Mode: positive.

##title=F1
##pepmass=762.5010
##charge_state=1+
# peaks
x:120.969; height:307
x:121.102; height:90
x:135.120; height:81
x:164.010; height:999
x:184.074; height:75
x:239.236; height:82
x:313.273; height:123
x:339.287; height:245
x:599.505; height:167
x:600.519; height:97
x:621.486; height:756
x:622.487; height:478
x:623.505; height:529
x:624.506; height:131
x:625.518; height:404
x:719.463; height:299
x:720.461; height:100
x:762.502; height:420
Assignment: Ion formula C41H74NNaO8P+; adduct and structure open. RT = 13.2 min.
Annotated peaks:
- 120.969: C2H2O4P+
- 121.102: C9H13+
- 239.236: C16H31O+
- 313.273: C19H37O3+
- 339.287: C19H40NaO3+
- 621.486: C39H66NaO4+ loss of C2H8NO4P
- 622.487: C40H64NO4+ loss of CH10NaO4P
- 625.518: C39H70NaO4+ loss of C2H4NO4P
- 719.463: C39H69NaO8P+ loss of C2H5N
- 720.461: C38H68NNaO8P+ loss of C3H6
- 762.502: precursor

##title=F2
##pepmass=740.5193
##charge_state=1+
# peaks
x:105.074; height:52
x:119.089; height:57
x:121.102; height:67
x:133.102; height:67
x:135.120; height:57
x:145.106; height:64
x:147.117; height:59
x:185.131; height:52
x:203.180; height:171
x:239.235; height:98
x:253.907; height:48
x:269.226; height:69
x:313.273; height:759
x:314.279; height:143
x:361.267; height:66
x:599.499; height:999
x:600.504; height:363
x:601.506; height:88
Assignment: [M+H]+ of PE 36:4, C41H74NO8P (rule-based lipid annotation). RT = 13.2 min.
Annotated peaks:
- 121.102: C9H13+
- 133.102: C10H13+
- 147.117: C11H15+
- 203.180: C15H23+
- 239.235: C16H31O+
- 269.226: C20H29+
- 313.273: C19H37O3+

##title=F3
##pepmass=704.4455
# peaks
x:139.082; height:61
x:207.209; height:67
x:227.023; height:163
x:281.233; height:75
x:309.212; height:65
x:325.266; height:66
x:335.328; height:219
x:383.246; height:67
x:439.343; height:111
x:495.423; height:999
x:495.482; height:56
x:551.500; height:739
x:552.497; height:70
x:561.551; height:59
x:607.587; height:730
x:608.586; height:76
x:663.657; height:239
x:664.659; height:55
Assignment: Unassigned. RT = 12.0 min

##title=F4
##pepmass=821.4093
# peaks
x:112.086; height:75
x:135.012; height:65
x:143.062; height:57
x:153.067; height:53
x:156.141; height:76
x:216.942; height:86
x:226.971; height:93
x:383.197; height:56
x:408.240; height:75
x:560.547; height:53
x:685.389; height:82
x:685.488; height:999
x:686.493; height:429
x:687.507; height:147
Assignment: No confident match or formula. RT = 12.0 min

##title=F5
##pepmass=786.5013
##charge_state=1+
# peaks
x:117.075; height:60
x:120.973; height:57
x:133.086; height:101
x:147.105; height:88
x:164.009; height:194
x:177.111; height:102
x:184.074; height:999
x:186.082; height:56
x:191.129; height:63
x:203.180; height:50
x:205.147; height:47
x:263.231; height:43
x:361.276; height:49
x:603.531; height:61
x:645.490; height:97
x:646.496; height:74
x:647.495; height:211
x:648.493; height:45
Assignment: Ion formula C43H74NNaO8P+; adduct and structure open. Likely class: Glycerophospholipids. This ion alone may not settle the call. RT = 8.7 min.
Annotated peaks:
- 164.009: C2H8NNaO4P+
- 191.129: C9H19O4+
- 203.180: C15H23+
- 361.276: C23H37O3+

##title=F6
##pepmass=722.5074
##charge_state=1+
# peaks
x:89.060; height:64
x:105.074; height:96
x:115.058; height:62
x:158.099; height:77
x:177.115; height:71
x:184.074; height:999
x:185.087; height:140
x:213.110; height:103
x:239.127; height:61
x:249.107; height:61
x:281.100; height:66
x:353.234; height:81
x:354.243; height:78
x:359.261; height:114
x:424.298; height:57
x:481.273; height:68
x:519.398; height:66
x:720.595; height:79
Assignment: Best ion formula, uncertain: C41H73NO7P+. RT = 9.6 min.
Annotated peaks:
- 184.074: C5H15NO4P+
- 239.127: C13H19O4+
- 424.298: C24H43NO3P+
- 481.273: C26H42O6P+
- 519.398: C32H56O3P+

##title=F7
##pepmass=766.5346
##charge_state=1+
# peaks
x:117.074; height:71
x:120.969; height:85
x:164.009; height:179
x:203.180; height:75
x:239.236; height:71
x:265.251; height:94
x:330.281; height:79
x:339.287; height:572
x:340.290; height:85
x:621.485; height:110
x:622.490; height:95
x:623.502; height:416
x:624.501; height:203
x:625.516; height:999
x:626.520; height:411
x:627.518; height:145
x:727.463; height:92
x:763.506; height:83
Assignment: [M+H]+ of PE 38:5, C43H76NO8P (rule-based lipid annotation). RT = 13.2 min.
Annotated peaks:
- 120.969: C2H2O4P+
- 203.180: C15H23+
- 239.236: C16H31O+
- 265.251: C18H33O+
- 330.281: C22H36NO+

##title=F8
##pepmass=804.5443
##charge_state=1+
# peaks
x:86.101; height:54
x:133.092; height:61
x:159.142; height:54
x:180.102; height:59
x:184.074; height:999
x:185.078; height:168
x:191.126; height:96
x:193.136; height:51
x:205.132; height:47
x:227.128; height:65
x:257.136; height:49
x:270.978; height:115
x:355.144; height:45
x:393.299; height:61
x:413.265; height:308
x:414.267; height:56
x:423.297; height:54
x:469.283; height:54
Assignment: [M+H]+ of PC 38:7, C46H78NO8P (rule-based lipid annotation). RT = 9.6 min.
Annotated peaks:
- 180.102: C10H14NO2+
- 184.074: C5H15NO4P+
- 227.128: C12H19O4+
- 355.144: C21H24O3P+
- 393.299: C24H41O4+
- 413.265: C19H42O7P+

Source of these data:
Organism: Mus musculus
Mass spectrometer: maXis 4G
Preparation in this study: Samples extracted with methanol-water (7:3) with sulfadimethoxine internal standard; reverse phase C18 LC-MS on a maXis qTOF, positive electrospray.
Sample: extract: methanol-water (7:3); treatment: taurocholic acid gavage; material: gallbladder
Dataset: Bile acids gavage experiment
Accession: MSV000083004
